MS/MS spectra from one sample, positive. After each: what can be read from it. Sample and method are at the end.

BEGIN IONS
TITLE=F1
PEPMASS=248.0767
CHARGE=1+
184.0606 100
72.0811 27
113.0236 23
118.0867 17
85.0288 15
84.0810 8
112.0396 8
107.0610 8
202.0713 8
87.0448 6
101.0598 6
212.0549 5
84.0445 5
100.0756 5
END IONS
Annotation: Ion formula probably C9H14NO7+. Estimated probability 0.78. Elutes at 0.5 min.
Fragment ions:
- 212.0549 C9H10NO5+ (loss of 2 H2O)
- 202.0713 C8H12NO5+ (loss of CH2O2)
- 184.0606 C8H10NO4+ (loss of CH2O2 + H2O)
- 118.0867 C5H12NO2+ (loss of C4H2O5)
- 113.0236 C5H5O3+ (loss of C4H9NO4)
- 112.0396 C5H6NO2+ (loss of C4H8O5)
- 101.0598 C5H9O2+ (loss of C4H5NO5)
- 100.0756 C5H10NO+ (loss of C4H4O6)
- 87.0448 C4H7O2+ (loss of C5H7NO5)
- 85.0288 C4H5O2+ (loss of C5H9NO5)
- 84.0810 C5H10N+ (loss of C4H4O7)
- 84.0445 C4H6NO+ (loss of C5H8O6)
- 72.0811 C4H10N+ (loss of C5H4O7)

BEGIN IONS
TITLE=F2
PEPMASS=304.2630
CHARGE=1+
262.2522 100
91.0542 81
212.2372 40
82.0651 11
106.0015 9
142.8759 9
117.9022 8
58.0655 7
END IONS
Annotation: Ion formula C20H34NO+; adduct and structure open. Estimated probability 0.99. Elutes at 6.3 min.
Chance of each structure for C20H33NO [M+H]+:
- N-(12-phenyldodecyl)acetamide, CC(=O)NCCCCCCCCCCCCc1ccccc1: 0.47
- N-(4-dodecylphenyl)acetamide, CCCCCCCCCCCCc1ccc(NC(C)=O)cc1: 0.05
- something else: 0.48
Fragment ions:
- 262.2522 C18H32N+ (loss of C2H2O)
- 212.2372 C14H30N+ (loss of C6H4O)
- 91.0542 C7H7+
- 82.0651 C5H8N+
- 58.0655 C3H8N+

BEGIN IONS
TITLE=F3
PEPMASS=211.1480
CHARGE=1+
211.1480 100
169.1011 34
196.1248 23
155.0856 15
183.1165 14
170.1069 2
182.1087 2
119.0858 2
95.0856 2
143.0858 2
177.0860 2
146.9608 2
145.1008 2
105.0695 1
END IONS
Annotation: Ion formula C16H19+; adduct and structure open. Estimated probability 1.00. Elutes at 5.1 min.
Fragment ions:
- 211.1480 C16H19+ precursor
- 196.1248 C15H16+•
- 183.1165 C14H15+ (loss of C2H4)
- 169.1011 C13H13+ (loss of C3H6)
- 155.0856 C12H11+ (loss of C4H8)
- 145.1008 C11H13+ (loss of C5H6)
- 143.0858 C11H11+ (loss of C5H8)
- 119.0858 C9H11+ (loss of C7H8)
- 105.0695 C8H9+ (loss of C8H10)
- 95.0856 C7H11+ (loss of C9H8)

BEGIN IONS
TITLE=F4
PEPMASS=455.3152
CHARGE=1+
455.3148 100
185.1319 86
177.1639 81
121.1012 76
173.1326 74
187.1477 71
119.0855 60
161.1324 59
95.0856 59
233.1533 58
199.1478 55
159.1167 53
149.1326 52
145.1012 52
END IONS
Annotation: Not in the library, but it fragments like Platanic acid (CC(=O)C1CCC2(C(=O)O)CCC3(C)C(CCC4C5(C)CCC(O)C(C)(C)C5CCC43C)C12) offset by -4.0313 = -H4. Likely C29H42O4, observed as [M+H]+. Suggests four fewer hydrogens (two more double bonds or rings). The link is tentative. Elutes at 5.2 min.
Fragment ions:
- 455.3148 C29H43O4+ precursor
- 233.1533 C15H21O2+
- 199.1478 C15H19+
- 187.1477 C14H19+
- 185.1319 C14H17+
- 177.1639 C13H21+
- 173.1326 C13H17+
- 161.1324 C12H17+
- 159.1167 C12H15+
- 149.1326 C11H17+
- 145.1012 C11H13+
- 121.1012 C9H13+
- 119.0855 C9H11+
- 95.0856 C7H11+

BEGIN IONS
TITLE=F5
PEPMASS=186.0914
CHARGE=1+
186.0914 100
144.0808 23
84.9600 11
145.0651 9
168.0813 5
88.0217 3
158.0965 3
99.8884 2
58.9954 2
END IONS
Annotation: Ion formula C12H12NO+; adduct and structure open. Estimated probability 1.00. Elutes at 3.3 min.
Fragment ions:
- 186.0914 C12H12NO+ precursor
- 168.0813 C12H10N+ (loss of H2O)
- 158.0965 C11H12N+ (loss of CO)
- 145.0651 C10H9O+ (loss of C2H3N)
- 144.0808 C10H10N+ (loss of C2H2O)

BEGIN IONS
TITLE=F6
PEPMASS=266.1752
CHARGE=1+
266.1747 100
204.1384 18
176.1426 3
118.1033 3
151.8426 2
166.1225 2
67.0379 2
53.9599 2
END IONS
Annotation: Ion formula C15H24NO3+; adduct and structure open. Estimated probability 0.99. Elutes at 2.3 min.
Fragment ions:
- 266.1747 C15H24NO3+ precursor
- 204.1384 C13H18NO+ (loss of C2H6O2)
- 176.1426 C12H18N+ (loss of C3H6O3)
- 166.1225 C10H16NO+ (loss of C5H8O2)

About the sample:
Source: Rattus
Mass spectrometer: Q Exactive
Preparation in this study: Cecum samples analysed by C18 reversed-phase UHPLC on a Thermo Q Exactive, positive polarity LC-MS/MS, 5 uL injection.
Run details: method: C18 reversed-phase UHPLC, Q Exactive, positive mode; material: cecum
Data set: SEED - Rat Cecum
Accession: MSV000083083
